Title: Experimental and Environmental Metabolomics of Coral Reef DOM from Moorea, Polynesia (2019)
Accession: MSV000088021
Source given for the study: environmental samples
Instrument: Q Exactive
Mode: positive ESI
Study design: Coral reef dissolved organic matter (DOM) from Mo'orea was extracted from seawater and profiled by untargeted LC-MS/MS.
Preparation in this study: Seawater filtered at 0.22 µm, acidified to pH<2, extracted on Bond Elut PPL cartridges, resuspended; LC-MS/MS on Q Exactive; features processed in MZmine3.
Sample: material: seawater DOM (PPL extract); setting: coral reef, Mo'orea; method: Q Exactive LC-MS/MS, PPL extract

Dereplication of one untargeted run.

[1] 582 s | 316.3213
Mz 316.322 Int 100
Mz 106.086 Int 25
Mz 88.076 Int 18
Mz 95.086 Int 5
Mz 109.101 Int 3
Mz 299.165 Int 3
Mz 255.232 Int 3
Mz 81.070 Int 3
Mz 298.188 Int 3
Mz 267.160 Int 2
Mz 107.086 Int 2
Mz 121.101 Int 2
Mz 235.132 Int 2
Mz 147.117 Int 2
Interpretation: Ion formula C19H42NO2+; adduct and structure open. Confidence 0.91.
Peak assignments: 81.070 C6H9+; 95.086 C7H11+; 107.086 C8H11+; 109.101 C8H13+; 121.101 C9H13+; 316.322 C19H42NO2+ (precursor)

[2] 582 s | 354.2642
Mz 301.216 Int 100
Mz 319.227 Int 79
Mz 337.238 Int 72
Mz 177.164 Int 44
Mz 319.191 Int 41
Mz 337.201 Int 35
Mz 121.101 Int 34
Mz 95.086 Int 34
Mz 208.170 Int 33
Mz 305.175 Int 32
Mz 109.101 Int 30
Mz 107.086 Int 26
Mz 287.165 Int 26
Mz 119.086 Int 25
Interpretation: Ion formula C20H36NO4+; adduct and structure open. Confidence 1.00.
Peak assignments: 95.086 C7H11+; 107.086 C8H11+; 109.101 C8H13+; 119.086 C9H11+; 121.101 C9H13+; 177.164 C13H21+; 208.170 C13H22NO+; 301.216 C20H29O2+ loss of 2 H2O + NH3; 319.227 C20H31O3+ loss of H2O + NH3; 337.238 C20H33O4+ loss of NH3

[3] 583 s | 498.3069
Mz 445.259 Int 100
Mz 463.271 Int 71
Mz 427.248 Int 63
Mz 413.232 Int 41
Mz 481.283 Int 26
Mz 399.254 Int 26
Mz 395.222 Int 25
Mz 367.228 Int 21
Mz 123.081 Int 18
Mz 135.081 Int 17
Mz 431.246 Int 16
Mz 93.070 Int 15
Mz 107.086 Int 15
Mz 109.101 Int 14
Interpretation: Ion C26H44NO8+, likely [M+NH4]+ of C26H40O8; structure open. Confidence 0.99.
Peak assignments: 93.070 C7H9+; 107.086 C8H11+; 109.101 C8H13+; 123.081 C8H11O+; 135.081 C9H11O+; 367.228 C24H31O3+; 395.222 C25H31O4+; 399.254 C25H35O4+ loss of CH9NO4; 413.232 C25H33O5+ loss of CH11NO3; 427.248 C26H35O5+ loss of H9NO3; 445.259 C26H37O6+ loss of 2 H2O + NH3; 463.271 C26H39O7+ loss of H2O + NH3

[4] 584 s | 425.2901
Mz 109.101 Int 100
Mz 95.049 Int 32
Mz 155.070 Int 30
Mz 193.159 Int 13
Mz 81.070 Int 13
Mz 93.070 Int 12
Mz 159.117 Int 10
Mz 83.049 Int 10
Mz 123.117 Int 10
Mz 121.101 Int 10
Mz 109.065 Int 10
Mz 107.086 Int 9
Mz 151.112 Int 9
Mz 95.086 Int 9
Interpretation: Ion C24H41O6+, likely [M+H]+ of C24H40O6; structure open. Confidence 0.95.
Peak assignments: 81.070 C6H9+; 83.049 C5H7O+; 93.070 C7H9+; 95.049 C6H7O+; 95.086 C7H11+; 107.086 C8H11+; 109.065 C7H9O+; 109.101 C8H13+; 121.101 C9H13+; 123.117 C9H15+; 151.112 C10H15O+; 155.070 C8H11O3+; 159.117 C12H15+; 193.159 C13H21O+

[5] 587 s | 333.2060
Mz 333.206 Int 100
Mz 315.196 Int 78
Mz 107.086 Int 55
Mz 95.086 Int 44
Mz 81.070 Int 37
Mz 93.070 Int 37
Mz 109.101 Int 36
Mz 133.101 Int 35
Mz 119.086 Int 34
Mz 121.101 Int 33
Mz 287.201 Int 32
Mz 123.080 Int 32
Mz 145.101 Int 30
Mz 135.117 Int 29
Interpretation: Ion formula C20H29O4+; adduct and structure open. Confidence 1.00.
Peak assignments: 81.070 C6H9+; 93.070 C7H9+; 95.086 C7H11+; 107.086 C8H11+; 109.101 C8H13+; 119.086 C9H11+; 121.101 C9H13+; 123.080 C8H11O+; 133.101 C10H13+; 135.117 C10H15+; 145.101 C11H13+; 287.201 C19H27O2+ loss of CH2O2; 315.196 C20H27O3+ loss of H2O; 333.206 C20H29O4+ (precursor)

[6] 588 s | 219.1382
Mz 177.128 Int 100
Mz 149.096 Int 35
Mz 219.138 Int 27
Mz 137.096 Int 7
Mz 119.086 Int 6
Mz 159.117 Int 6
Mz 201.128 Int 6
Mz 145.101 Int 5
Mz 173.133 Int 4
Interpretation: Ion formula C14H19O2+; adduct and structure open. Confidence 1.00.
Peak assignments: 119.086 C9H11+; 137.096 C9H13O+ loss of C5H6O; 145.101 C11H13+ loss of C3H6O2; 149.096 C10H13O+ loss of C4H6O; 159.117 C12H15+ loss of C2H4O2; 173.133 C13H17+ loss of CH2O2; 177.128 C12H17O+ loss of C2H2O; 201.128 C14H17O+ loss of H2O; 219.138 C14H19O2+ (precursor)

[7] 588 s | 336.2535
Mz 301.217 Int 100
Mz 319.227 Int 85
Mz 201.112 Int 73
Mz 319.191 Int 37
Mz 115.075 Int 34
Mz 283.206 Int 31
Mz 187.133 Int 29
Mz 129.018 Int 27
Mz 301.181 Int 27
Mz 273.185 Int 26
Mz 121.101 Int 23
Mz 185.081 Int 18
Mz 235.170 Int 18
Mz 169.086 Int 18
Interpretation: Ion C20H34NO3+, likely [M+NH4]+ of C20H30O3; structure open. Confidence 0.97.
Peak assignments: 115.075 C6H11O2+; 121.101 C9H13+; 169.086 C9H13O3+; 187.133 C10H19O3+; 235.170 C15H23O2+; 273.185 C18H25O2+ loss of C2H9NO; 283.206 C20H27O+ loss of 2 H2O + NH3; 301.217 C20H29O2+ loss of H2O + NH3; 319.227 C20H31O3+ loss of NH3

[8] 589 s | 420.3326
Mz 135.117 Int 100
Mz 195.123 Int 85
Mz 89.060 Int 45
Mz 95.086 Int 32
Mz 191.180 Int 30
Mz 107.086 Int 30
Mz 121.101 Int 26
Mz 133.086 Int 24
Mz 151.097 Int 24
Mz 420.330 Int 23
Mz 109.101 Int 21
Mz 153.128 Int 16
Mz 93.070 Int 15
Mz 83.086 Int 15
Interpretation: Ion C22H46NO6+, likely [M+NH4]+ of C22H42O6; structure open. Confidence 0.90.
Peak assignments: 83.086 C6H11+; 93.070 C7H9+; 95.086 C7H11+; 107.086 C8H11+; 109.101 C8H13+; 121.101 C9H13+; 135.117 C10H15+; 151.097 C6H15O4+; 153.128 C10H17O+; 191.180 C14H23+; 195.123 C8H19O5+; 420.330 C22H46NO6+ (precursor)

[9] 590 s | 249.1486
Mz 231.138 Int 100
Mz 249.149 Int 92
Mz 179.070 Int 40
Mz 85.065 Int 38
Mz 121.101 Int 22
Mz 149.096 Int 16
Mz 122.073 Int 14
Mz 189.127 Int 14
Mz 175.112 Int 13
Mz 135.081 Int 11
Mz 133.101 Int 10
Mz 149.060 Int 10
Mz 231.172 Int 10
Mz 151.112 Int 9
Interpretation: Ion formula C15H21O3+; adduct and structure open. Confidence 1.00.
Peak assignments: 85.065 C5H9O+; 121.101 C9H13+; 122.073 C8H10O+•; 133.101 C10H13+; 135.081 C9H11O+; 149.060 C9H9O2+; 149.096 C10H13O+; 151.112 C10H15O+ loss of C5H6O2; 175.112 C12H15O+ loss of C3H6O2; 179.070 C10H11O3+ loss of C5H10; 189.127 C13H17O+ loss of C2H4O2; 231.138 C15H19O2+ loss of H2O; 249.149 C15H21O3+ (precursor)

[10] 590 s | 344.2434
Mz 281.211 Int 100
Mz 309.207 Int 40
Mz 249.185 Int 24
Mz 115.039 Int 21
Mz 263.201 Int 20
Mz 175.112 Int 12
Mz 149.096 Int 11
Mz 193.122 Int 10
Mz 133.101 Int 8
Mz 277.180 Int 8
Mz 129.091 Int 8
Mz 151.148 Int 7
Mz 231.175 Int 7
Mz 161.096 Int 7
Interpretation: Ion C18H34NO5+, likely [M+NH4]+ of C18H30O5; structure open. Confidence 0.99.
Peak assignments: 115.039 C5H7O3+; 129.091 C7H13O2+; 133.101 C10H13+; 149.096 C10H13O+; 151.148 C11H19+; 161.096 C11H13O+; 175.112 C12H15O+; 231.175 C16H23O+; 249.185 C16H25O2+ loss of C2H9NO3; 263.201 C17H27O2+ loss of CH7NO3; 277.180 C17H25O3+ loss of CH9NO2; 281.211 C17H29O3+ loss of CH5NO2; 309.207 C18H29O4+ loss of H2O + NH3

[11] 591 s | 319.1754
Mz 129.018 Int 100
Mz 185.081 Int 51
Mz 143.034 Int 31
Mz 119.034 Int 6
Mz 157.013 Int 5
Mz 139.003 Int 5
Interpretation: Ion C15H27O7+, likely [M+H]+ of C15H26O7; structure open. Class: Carboxylic acids and derivatives. Confidence 0.99.
Peak assignments: 119.034 C4H7O4+; 129.018 C5H5O4+; 143.034 C6H7O4+; 157.013 C6H5O5+; 185.081 C9H13O4+
Chance of each structure for C15H26O7 [M+H]+: CCCCOC(=O)CC(O)(CC(=O)OCCCC)C(=O)OC (in silico) 12%; CCCCOC(=O)CC(O)(CC(=O)OC)C(=O)OCCCC (in silico) 7%; CCCCOC(CC(=O)OC)(CC(=O)OCCC)C(=O)OC 3%; not listed 78%

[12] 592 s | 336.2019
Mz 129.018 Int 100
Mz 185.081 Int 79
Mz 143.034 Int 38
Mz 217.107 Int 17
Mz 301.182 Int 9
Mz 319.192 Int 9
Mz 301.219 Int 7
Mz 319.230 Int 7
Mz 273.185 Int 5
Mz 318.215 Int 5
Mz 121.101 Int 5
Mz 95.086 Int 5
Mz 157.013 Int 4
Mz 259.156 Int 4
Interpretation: Ion C15H30NO7+, likely [M+NH4]+ of C15H26O7; structure open. Class: Carboxylic acids and derivatives. Confidence 0.96.
Peak assignments: 95.086 C7H11+; 121.101 C9H13+; 129.018 C5H5O4+; 143.034 C6H7O4+; 157.013 C6H5O5+; 217.107 C10H17O5+
Chance of each structure for C15H26O7 [M+NH4]+: CCCCOC(=O)CC(O)(CC(=O)OCCCC)C(=O)OC (in silico) 8%; CCCCOC(=O)CC(O)(CC(=O)OC)C(=O)OCCCC (in silico) 4%; not listed 88%

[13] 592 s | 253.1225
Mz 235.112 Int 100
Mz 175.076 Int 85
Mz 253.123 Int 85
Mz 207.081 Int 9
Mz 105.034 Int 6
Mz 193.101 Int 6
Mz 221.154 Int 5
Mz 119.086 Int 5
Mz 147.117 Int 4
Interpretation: Ion C17H17O2+, likely [M+H]+ of C17H16O2; structure open. Confidence 0.96.
Peak assignments: 105.034 C7H5O+; 119.086 C9H11+; 175.076 C11H11O2+ loss of C6H6; 193.101 C15H13+ loss of C2H4O2; 207.081 C15H11O+ loss of C2H6O; 235.112 C17H15O+ loss of H2O; 253.123 C17H17O2+ (precursor)

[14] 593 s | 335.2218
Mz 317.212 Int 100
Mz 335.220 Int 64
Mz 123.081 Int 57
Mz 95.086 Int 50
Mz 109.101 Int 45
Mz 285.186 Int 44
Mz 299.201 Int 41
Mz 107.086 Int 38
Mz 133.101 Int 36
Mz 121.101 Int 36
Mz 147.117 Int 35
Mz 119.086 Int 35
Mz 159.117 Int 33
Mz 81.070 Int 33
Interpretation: Not annotated.

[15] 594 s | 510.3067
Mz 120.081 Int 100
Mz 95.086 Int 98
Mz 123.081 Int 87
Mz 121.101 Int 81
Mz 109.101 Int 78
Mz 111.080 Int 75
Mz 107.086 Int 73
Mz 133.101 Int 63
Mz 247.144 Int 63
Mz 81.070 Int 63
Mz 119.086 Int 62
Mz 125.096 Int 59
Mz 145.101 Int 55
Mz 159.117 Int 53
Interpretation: Ion formula C27H44NO8+; adduct and structure open. Confidence 0.92.
Peak assignments: 81.070 C6H9+; 95.086 C7H11+; 107.086 C8H11+; 109.101 C8H13+; 111.080 C7H11O+; 119.086 C9H11+; 121.101 C9H13+; 123.081 C8H11O+; 125.096 C8H13O+; 133.101 C10H13+; 145.101 C11H13+; 159.117 C12H15+

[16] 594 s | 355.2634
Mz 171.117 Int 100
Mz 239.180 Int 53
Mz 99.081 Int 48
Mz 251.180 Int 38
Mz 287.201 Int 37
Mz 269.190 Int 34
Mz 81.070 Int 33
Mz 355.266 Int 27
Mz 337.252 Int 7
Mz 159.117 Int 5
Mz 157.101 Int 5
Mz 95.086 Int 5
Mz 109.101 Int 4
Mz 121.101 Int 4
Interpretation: Ion formula C24H35O2+; adduct and structure open. Confidence 1.00.
Peak assignments: 81.070 C6H9+; 95.086 C7H11+; 99.081 C6H11O+; 109.101 C8H13+; 121.101 C9H13+; 157.101 C12H13+; 159.117 C12H15+; 171.117 C13H15+; 239.180 C18H23+; 251.180 C19H23+; 269.190 C19H25O+ loss of C5H10O; 287.201 C19H27O2+ loss of C5H8; 337.252 C24H33O+ loss of H2O; 355.266 C24H35O2+ (precursor)

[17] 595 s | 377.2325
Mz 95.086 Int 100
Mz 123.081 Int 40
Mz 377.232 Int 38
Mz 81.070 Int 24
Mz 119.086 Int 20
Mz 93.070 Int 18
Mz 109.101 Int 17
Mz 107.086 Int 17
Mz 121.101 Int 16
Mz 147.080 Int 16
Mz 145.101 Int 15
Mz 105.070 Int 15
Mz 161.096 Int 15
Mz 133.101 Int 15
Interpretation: Ion formula C22H33O5+; adduct and structure open. Confidence 1.00.
Peak assignments: 81.070 C6H9+; 93.070 C7H9+; 95.086 C7H11+; 105.070 C8H9+; 107.086 C8H11+; 109.101 C8H13+; 119.086 C9H11+; 121.101 C9H13+; 123.081 C8H11O+; 133.101 C10H13+; 145.101 C11H13+; 147.080 C10H11O+; 161.096 C11H13O+; 377.232 C22H33O5+ (precursor)

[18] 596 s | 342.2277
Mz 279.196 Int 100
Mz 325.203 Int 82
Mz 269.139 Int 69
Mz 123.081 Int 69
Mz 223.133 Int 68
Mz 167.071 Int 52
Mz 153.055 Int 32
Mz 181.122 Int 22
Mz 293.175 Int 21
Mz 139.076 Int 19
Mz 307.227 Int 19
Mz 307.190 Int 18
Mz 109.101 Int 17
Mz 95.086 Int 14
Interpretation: Ion C18H32NO5+, likely [M+NH4]+ of C18H28O5; structure open. Confidence 0.93.
Peak assignments: 95.086 C7H11+; 109.101 C8H13+; 123.081 C8H11O+; 139.076 C8H11O2+; 153.055 C8H9O3+; 167.071 C9H11O3+; 181.122 C11H17O2+; 223.133 C13H19O3+; 269.139 C14H21O5+ loss of C4H11N; 279.196 C17H27O3+ loss of CH5NO2; 293.175 C17H25O4+ loss of CH7NO; 307.190 C18H27O4+ loss of H2O + NH3

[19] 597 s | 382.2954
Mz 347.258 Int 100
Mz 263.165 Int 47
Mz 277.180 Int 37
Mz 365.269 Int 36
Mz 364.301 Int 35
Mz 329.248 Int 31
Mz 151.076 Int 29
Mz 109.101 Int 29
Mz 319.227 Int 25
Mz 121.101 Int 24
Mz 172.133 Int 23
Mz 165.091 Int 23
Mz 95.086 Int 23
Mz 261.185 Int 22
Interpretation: Ion formula C22H40NO4+; adduct and structure open. Confidence 0.99.
Peak assignments: 95.086 C7H11+; 109.101 C8H13+; 121.101 C9H13+; 151.076 C9H11O2+; 165.091 C10H13O2+; 172.133 C9H18NO2+; 319.227 C20H31O3+ loss of C2H9NO; 329.248 C22H33O2+ loss of 2 H2O + NH3; 347.258 C22H35O3+ loss of H2O + NH3; 365.269 C22H37O4+ loss of NH3

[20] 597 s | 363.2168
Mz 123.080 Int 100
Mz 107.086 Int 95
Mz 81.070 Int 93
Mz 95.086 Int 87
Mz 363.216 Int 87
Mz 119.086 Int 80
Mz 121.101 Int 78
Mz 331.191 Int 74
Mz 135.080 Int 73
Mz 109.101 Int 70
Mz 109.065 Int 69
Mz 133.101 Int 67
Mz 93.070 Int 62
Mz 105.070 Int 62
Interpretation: Ion C21H31O5+, likely [M+H]+ of C21H30O5; structure open. Confidence 0.87.
Peak assignments: 81.070 C6H9+; 93.070 C7H9+; 95.086 C7H11+; 105.070 C8H9+; 107.086 C8H11+; 109.065 C7H9O+; 109.101 C8H13+; 119.086 C9H11+; 121.101 C9H13+; 123.080 C8H11O+; 133.101 C10H13+; 135.080 C9H11O+; 331.191 C20H27O4+ loss of CH4O; 363.216 C21H31O5+ (precursor)

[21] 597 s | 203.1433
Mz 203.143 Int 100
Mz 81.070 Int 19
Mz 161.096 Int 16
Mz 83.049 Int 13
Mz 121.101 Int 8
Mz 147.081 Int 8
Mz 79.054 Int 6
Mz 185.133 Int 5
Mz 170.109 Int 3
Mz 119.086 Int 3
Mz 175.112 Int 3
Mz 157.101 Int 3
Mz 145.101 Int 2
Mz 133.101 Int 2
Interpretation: Ion formula C14H19O+; adduct and structure open. Confidence 1.00.
Peak assignments: 79.054 C6H7+; 81.070 C6H9+; 83.049 C5H7O+; 119.086 C9H11+ loss of C5H8O; 121.101 C9H13+ loss of C5H6O; 133.101 C10H13+ loss of C4H6O; 145.101 C11H13+ loss of C3H6O; 147.081 C10H11O+ loss of C4H8; 157.101 C12H13+ loss of C2H6O; 161.096 C11H13O+ loss of C3H6; 170.109 C13H14+•; 175.112 C12H15O+ loss of C2H4; 185.133 C14H17+ loss of H2O; 203.143 C14H19O+ (precursor)

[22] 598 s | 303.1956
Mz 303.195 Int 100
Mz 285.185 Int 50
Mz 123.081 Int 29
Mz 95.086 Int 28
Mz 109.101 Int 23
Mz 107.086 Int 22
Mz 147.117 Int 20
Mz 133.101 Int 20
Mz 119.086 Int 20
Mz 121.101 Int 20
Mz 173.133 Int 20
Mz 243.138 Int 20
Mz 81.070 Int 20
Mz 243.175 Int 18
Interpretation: Ion formula C19H27O3+; adduct and structure open. Confidence 1.00.
Peak assignments: 81.070 C6H9+; 95.086 C7H11+; 107.086 C8H11+; 109.101 C8H13+; 119.086 C9H11+; 121.101 C9H13+; 123.081 C8H11O+; 133.101 C10H13+; 147.117 C11H15+; 173.133 C13H17+; 243.138 C16H19O2+ loss of C3H8O; 243.175 C17H23O+ loss of C2H4O2; 285.185 C19H25O2+ loss of H2O; 303.195 C19H27O3+ (precursor)

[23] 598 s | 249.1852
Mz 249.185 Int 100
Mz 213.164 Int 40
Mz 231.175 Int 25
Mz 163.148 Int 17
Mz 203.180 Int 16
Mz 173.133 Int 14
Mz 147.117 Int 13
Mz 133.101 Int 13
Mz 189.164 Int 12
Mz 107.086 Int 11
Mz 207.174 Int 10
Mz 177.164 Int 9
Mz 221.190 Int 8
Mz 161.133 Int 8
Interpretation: Ion formula C16H25O2+; adduct and structure open. Confidence 1.00.
Peak assignments: 107.086 C8H11+; 133.101 C10H13+; 147.117 C11H15+; 161.133 C12H17+ loss of C4H8O2; 163.148 C12H19+ loss of C4H6O2; 173.133 C13H17+ loss of C3H8O2; 177.164 C13H21+ loss of C3H4O2; 189.164 C14H21+ loss of C2H4O2; 203.180 C15H23+ loss of CH2O2; 207.174 C14H23O+ loss of C2H2O; 213.164 C16H21+ loss of 2 H2O; 221.190 C15H25O+ loss of CO; 231.175 C16H23O+ loss of H2O; 249.185 C16H25O2+ (precursor)

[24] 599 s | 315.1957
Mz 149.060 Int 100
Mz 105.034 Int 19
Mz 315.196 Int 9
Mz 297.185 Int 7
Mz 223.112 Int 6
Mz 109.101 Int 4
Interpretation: Ion formula C20H27O3+; adduct and structure open. Confidence 1.00.
Peak assignments: 105.034 C7H5O+; 109.101 C8H13+; 149.060 C9H9O2+; 297.185 C20H25O2+ loss of H2O; 315.196 C20H27O3+ (precursor)

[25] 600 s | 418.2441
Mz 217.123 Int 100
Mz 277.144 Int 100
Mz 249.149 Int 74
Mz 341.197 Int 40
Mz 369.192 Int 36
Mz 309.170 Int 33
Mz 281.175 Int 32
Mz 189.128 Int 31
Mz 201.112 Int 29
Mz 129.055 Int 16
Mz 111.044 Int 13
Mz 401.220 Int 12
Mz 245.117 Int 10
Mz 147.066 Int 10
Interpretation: Ion C20H36NO8+, likely [M+NH4]+ of C20H32O8; structure open. Confidence 0.95.
Peak assignments: 111.044 C6H7O2+; 129.055 C6H9O3+; 147.066 C6H11O4+; 189.128 C13H17O+; 201.112 C10H17O4+; 217.123 C14H17O2+; 281.175 C16H25O4+; 309.170 C17H25O5+; 341.197 C18H29O6+ loss of C2H7NO2; 369.192 C19H29O7+ loss of CH7NO

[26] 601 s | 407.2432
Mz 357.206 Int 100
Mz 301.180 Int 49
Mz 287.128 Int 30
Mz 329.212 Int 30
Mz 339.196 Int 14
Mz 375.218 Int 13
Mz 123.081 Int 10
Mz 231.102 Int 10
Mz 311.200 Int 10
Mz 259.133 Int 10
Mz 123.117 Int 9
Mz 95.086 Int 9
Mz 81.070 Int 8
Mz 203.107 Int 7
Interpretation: Ion C23H35O6+, likely [M+H]+ of C23H34O6; structure open. Confidence 0.90.
Peak assignments: 81.070 C6H9+; 95.086 C7H11+; 123.081 C8H11O+; 123.117 C9H15+; 203.107 C13H15O2+; 231.102 C14H15O3+; 259.133 C16H19O3+; 301.180 C19H25O3+; 311.200 C21H27O2+ loss of C2H8O4; 329.212 C21H29O3+ loss of C2H6O3; 339.196 C22H27O3+ loss of CH8O3; 357.206 C22H29O4+ loss of CH6O2; 375.218 C22H31O5+ loss of CH4O

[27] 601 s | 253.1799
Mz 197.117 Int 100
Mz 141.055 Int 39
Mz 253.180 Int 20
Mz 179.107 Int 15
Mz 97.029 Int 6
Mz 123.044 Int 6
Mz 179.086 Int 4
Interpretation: Ion C15H25O3+, likely [M+H]+ of C15H24O3; structure open. Confidence 0.95.
Peak assignments: 97.029 C5H5O2+; 123.044 C7H7O2+; 141.055 C7H9O3+; 179.107 C11H15O2+ loss of C4H10O; 197.117 C11H17O3+ loss of C4H8; 253.180 C15H25O3+ (precursor)

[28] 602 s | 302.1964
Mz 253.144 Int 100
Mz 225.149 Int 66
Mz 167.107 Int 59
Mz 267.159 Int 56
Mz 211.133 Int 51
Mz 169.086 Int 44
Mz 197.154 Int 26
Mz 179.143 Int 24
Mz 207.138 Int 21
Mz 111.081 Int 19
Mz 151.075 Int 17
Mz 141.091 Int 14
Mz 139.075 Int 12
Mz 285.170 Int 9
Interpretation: Ion formula C15H28NO5+; adduct and structure open. Confidence 1.00.
Peak assignments: 111.081 C7H11O+; 139.075 C8H11O2+; 141.091 C8H13O2+; 151.075 C9H11O2+; 167.107 C10H15O2+; 169.086 C9H13O3+; 179.143 C12H19O+; 197.154 C12H21O2+; 207.138 C13H19O2+ loss of C2H9NO3; 211.133 C12H19O3+ loss of C3H9NO2; 225.149 C13H21O3+ loss of C2H7NO2; 253.144 C14H21O4+ loss of CH7NO; 267.159 C15H23O4+ loss of H2O + NH3; 285.170 C15H25O5+ loss of NH3

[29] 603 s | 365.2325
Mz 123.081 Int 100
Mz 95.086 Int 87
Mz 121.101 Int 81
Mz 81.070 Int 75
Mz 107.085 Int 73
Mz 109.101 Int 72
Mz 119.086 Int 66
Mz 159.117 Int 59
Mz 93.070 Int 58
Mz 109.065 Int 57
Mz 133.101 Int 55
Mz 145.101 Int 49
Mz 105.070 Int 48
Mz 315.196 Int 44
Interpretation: Ion formula C21H33O5+; adduct and structure open. Another ion of the same compound would help confirm this. Confidence 0.98.
Peak assignments: 81.070 C6H9+; 93.070 C7H9+; 95.086 C7H11+; 105.070 C8H9+; 107.085 C8H11+; 109.065 C7H9O+; 109.101 C8H13+; 119.086 C9H11+; 121.101 C9H13+; 123.081 C8H11O+; 133.101 C10H13+; 145.101 C11H13+; 159.117 C12H15+; 315.196 C20H27O3+ loss of CH6O2

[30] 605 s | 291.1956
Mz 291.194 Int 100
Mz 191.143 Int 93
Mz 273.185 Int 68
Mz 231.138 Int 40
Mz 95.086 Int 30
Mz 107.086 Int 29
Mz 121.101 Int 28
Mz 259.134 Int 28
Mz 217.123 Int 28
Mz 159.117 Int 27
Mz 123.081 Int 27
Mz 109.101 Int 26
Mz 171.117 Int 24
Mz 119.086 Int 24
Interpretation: Ion formula C18H27O3+; adduct and structure open. Confidence 1.00.
Peak assignments: 95.086 C7H11+; 107.086 C8H11+; 109.101 C8H13+; 119.086 C9H11+; 121.101 C9H13+; 123.081 C8H11O+; 159.117 C12H15+; 171.117 C13H15+; 191.143 C13H19O+; 217.123 C14H17O2+ loss of C4H10O; 231.138 C15H19O2+ loss of C3H8O; 273.185 C18H25O2+ loss of H2O; 291.194 C18H27O3+ (precursor)

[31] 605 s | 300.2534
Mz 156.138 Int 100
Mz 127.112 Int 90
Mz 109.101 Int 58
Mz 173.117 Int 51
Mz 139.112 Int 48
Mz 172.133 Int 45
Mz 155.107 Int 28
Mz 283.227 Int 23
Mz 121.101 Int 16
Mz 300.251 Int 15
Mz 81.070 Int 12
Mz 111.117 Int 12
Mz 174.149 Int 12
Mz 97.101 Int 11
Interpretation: Ion formula C17H34NO3+; adduct and structure open. Confidence 0.99.
Peak assignments: 81.070 C6H9+; 97.101 C7H13+; 109.101 C8H13+; 111.117 C8H15+; 121.101 C9H13+; 127.112 C8H15O+; 139.112 C9H15O+; 155.107 C9H15O2+; 156.138 C9H18NO+; 172.133 C9H18NO2+; 173.117 C9H17O3+; 174.149 C9H20NO2+; 283.227 C17H31O3+ loss of NH3; 300.251 C17H34NO3+ (precursor)

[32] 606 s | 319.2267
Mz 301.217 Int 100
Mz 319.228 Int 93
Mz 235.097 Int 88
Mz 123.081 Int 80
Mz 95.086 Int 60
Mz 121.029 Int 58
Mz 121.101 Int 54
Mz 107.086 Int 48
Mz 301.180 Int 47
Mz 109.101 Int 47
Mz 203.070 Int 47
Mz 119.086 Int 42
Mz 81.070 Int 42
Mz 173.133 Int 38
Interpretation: Ion formula C20H31O3+; adduct and structure open. Confidence 0.99.
Peak assignments: 81.070 C6H9+; 95.086 C7H11+; 107.086 C8H11+; 109.101 C8H13+; 119.086 C9H11+; 121.029 C7H5O2+; 121.101 C9H13+; 123.081 C8H11O+; 173.133 C13H17+; 301.217 C20H29O2+ loss of H2O; 319.228 C20H31O3+ (precursor)

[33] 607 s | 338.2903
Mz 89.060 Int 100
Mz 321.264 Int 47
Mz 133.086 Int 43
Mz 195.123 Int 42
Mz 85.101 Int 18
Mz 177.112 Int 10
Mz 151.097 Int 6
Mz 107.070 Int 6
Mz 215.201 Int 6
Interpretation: Ion C17H40NO5+, likely [M+NH4]+ of C17H36O5; structure open. Class: Organooxygen compounds. Confidence 1.00.
Peak assignments: 85.101 C6H13+; 107.070 C4H11O3+; 151.097 C6H15O4+; 195.123 C8H19O5+; 321.264 C17H37O5+ loss of NH3
Chance of each structure for C17H36O5 [M+NH4]+: 2-[2-[2-(2-nonoxyethoxy)ethoxy]ethoxy]ethanol, CCCCCCCCCOCCOCCOCCOCCO 34%; 2-[2-[2-[2-(7-methyloctoxy)ethoxy]ethoxy]ethoxy]ethanol, CC(C)CCCCCCOCCOCCOCCOCCO 6%; not listed 60%
